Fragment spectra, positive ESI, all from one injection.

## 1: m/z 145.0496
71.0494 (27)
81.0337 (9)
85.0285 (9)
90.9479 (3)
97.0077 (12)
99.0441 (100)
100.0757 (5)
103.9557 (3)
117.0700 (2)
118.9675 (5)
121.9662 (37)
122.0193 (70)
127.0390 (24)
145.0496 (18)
Composition C6H9O4+; not identified further. Another ion of the same compound would help confirm this. Eluted at 34 s.

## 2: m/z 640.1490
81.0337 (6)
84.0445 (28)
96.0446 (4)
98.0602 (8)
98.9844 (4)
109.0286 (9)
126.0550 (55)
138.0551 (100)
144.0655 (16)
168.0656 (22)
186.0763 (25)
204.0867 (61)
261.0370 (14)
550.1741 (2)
Composition C20H35NO20P+; not identified further. Class: Organooxygen compounds. Eluted at 38 s.

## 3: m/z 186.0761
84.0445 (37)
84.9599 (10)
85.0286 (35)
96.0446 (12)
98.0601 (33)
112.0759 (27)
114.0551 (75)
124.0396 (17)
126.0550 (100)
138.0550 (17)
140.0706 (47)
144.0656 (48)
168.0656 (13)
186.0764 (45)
Composition C8H12NO4+; not identified further. Eluted at 40 s.

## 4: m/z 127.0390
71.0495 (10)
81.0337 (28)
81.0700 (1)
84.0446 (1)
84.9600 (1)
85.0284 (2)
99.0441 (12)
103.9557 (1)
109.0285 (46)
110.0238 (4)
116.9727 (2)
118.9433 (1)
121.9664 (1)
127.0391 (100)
Composition C6H7O3+; not identified further. Eluted at 42 s.

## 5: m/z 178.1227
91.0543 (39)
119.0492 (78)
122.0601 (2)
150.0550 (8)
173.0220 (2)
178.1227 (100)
Composition C11H16NO+; not identified further. Eluted at 43 s.
Chance of each structure for C11H16NO [M]+: [(E)-2-(4-hydroxyphenyl)ethenyl]-trimethylazanium, C[N+](C)(C)C=Cc1ccc(O)cc1, p=0.12 | trimethyl(phenacyl)azanium, C[N+](C)(C)CC(=O)c1ccccc1, p=0.10 | trimethyl-(4-methylbenzoyl)azanium, Cc1ccc(C(=O)[N+](C)(C)C)cc1, p=0.06 | (2-formylphenyl)methyl-trimethylazanium, C[N+](C)(C)Cc1ccccc1C=O, p=0.05 | other, p=0.67

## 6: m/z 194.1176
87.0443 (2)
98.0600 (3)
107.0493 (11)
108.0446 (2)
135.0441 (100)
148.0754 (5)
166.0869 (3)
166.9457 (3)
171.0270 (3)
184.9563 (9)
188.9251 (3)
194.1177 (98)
Composition C11H16NO2+; not identified further. Eluted at 45 s.

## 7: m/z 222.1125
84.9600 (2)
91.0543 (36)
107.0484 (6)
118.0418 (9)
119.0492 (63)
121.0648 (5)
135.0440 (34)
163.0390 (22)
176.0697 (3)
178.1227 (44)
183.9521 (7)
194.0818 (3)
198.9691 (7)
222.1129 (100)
Composition C12H16NO3+; not identified further. Eluted at 47 s.

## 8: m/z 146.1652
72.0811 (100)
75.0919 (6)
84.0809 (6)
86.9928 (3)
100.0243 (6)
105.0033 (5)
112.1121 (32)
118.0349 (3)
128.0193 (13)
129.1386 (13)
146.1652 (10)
[M+H]+ of spermidine (C7H19N3); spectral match. C(N)CCNCCCCN Regioisomers cannot be ruled out by MS2. Compound class: Organic nitrogen compounds / Organonitrogen compounds. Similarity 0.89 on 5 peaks. Eluted at 48 s.

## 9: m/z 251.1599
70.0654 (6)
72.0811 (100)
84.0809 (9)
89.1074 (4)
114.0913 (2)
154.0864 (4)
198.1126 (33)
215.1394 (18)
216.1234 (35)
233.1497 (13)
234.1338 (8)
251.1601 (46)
Likely formula C10H22N2O5 ([M+H]+, ion C10H23N2O5+). Eluted at 48 s.
Chance of each structure for C10H22N2O5 [M+H]+: NCCCCNCC(=O)C(O)C(O)C(O)CO (in silico), p=0.05 | NCCCCNC1C(O)OC(CO)C(O)C1O (in silico), p=0.04 | NCCCCNCC1(O)OC(CO)C(O)C1O (in silico), p=0.04 | NCCCCNC(C=O)C(O)C(O)C(O)CO (in silico), p=0.03 | other, p=0.84

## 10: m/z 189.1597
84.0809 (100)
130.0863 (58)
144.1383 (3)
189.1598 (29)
Composition C9H21N2O2+; not identified further. Class: Carboxylic acids and derivatives. Eluted at 54 s.

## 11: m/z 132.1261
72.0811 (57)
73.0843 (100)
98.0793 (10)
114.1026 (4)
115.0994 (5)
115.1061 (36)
Unassigned. Eluted at 55 s.

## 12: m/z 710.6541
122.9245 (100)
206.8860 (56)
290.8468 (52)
Unknown. Eluted at 56 s.

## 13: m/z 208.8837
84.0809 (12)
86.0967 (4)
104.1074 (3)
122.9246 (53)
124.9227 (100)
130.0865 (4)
No annotation. Eluted at 57 s.

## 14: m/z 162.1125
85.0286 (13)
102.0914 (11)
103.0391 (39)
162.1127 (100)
Composition C7H16NO3+; not identified further. Eluted at 59 s.

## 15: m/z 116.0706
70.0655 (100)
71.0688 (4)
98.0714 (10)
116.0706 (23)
Composition C5H10NO2+; not identified further. Possibly formed in the source. Eluted at 60 s.

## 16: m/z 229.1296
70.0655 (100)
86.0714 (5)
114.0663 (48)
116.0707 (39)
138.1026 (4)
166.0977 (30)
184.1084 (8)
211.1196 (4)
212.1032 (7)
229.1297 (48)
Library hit: N(delta)-(5-Methyl-4-oxo-2-imidazolin-2-yl)ornithine; C9H16N4O3; [M+H]+; CC1N=C(NCCCC(N)C(=O)O)NC1=O. The spectrum does not separate it from Cc1[nH]c(NCCCC(N)C(=O)O)nc1O. Compound class: Carboxylic acids and derivatives. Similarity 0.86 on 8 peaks. Eluted at 61 s.

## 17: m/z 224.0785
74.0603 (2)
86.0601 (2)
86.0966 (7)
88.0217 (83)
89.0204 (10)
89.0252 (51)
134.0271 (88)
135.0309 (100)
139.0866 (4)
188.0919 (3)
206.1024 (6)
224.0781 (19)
No annotation. Eluted at 62 s.

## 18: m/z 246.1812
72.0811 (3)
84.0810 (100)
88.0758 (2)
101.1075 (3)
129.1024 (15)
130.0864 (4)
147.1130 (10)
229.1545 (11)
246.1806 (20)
Likely formula C11H23N3O3 ([M+H]+, ion C11H24N3O3+). Class: Carboxylic acids and derivatives. Eluted at 63 s.
Chance of each structure for C11H23N3O3 [M+H]+: Lysylvaline, CC(C)C(NC(=O)C(N)CCCCN)C(=O)O, p=0.30 | Valyllysine, CC(C)C(N)C(=O)NC(CCCCN)C(=O)O, p=0.05 | other, p=0.65

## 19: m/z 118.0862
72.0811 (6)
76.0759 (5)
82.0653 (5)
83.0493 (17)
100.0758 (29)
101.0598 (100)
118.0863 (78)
Composition C5H12NO2+; not identified further. Eluted at 63 s.

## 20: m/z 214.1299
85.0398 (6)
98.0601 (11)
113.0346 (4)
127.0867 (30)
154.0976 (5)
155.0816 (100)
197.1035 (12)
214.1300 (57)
Likely formula C8H15N5O2 ([M+H]+, ion C8H16N5O2+). Class: Carboxylic acids and derivatives. Eluted at 64 s.
Chance of each structure for C8H15N5O2 [M+H]+: 2-[3-[(2S)-3,6-dioxopiperazin-2-yl]propyl]guanidine, NC(N)=NCCCC1NC(=O)CNC1=O, p=0.46 | other, p=0.54

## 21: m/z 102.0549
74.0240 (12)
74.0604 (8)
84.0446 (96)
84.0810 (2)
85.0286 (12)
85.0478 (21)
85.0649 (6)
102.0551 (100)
Composition C4H8NO2+; not identified further. Eluted at 65 s.

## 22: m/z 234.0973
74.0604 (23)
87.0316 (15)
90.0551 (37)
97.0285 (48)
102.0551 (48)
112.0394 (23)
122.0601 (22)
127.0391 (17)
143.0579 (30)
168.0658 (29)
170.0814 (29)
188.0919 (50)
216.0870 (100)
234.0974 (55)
Composition C9H16NO6+; not identified further. Class: Carboxylic acids and derivatives. Eluted at 66 s.

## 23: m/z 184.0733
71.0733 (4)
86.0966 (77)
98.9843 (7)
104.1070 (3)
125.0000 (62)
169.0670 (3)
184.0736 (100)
Putatively Phosphocholine (C5H15NO4P, [M]+): C[N+](C)(C)CCOP(=O)(O)O. Class: Organic nitrogen compounds > Organonitrogen compounds. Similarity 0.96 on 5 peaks. Eluted at 66 s.

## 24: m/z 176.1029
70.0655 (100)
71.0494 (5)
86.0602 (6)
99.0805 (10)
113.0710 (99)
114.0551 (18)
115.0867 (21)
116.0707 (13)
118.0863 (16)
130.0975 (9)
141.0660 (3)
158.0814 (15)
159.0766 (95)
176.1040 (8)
[M+H]+ of Citrulline (C6H13N3O3); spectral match. NC(=O)NCCCC(N)C(=O)O. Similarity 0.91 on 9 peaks. Eluted at 67 s.

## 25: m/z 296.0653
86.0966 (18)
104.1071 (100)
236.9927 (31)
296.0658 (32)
C8H20NO6P, seen as [M+K]+; assigned to Glycero-3-phosphocholine, C[N+](C)(C)CCOP(=O)([O-])OCC(O)CO. Eluted at 67 s.
Chance of each structure for C8H20NO6P [M+K]+: Glycero-3-phosphocholine, C[N+](C)(C)CCOP(=O)([O-])OCC(O)CO, p=0.95 | other, p=0.05

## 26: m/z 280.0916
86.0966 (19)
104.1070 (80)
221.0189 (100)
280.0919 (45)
C8H20NO6P, seen as [M+Na]+; assigned to Glycero-3-phosphocholine, C[N+](C)(C)CCOP(=O)([O-])OCC(O)CO. Class: Glycerophospholipids. Eluted at 68 s.
Chance of each structure for C8H20NO6P [M+Na]+: Glycero-3-phosphocholine, C[N+](C)(C)CCOP(=O)([O-])OCC(O)CO, p=0.98 | other, p=0.02

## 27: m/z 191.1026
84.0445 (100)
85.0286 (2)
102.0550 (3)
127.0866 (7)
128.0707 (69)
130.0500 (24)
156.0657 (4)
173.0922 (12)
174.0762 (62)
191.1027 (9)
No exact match. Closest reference: Glutamine, N-ethyl-, CCNC(CCC(N)=O)C(=O)O ([M+H]+ 175.1077), shifted by +15.9949 (+O). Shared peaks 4, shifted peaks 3. That gives C7H14N2O4 ([M+H]+). The formula is firmer than the structure. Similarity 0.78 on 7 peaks. Eluted at 68 s.

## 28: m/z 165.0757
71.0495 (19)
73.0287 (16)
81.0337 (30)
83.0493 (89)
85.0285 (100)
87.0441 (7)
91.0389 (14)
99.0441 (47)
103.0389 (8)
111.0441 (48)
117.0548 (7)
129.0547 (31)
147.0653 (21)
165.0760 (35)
Composition C6H13O5+; not identified further. Eluted at 69 s.

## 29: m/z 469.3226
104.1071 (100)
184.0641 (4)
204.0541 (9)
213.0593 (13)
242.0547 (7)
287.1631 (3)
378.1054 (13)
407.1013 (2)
Unknown. Eluted at 70 s.

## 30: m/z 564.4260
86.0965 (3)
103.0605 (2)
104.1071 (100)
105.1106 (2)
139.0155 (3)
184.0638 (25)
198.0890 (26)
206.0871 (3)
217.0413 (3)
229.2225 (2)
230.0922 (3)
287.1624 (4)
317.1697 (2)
No confident match or formula. Eluted at 70 s.

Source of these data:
Organism: Ampelomyces
Acquired on: Q Exactive
Method: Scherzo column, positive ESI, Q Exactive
Extract: methanol-water (1:1)
Material: fungal Mycelia
Time: 24 h
Study: Tomato Endophyte Positive Mode
Repository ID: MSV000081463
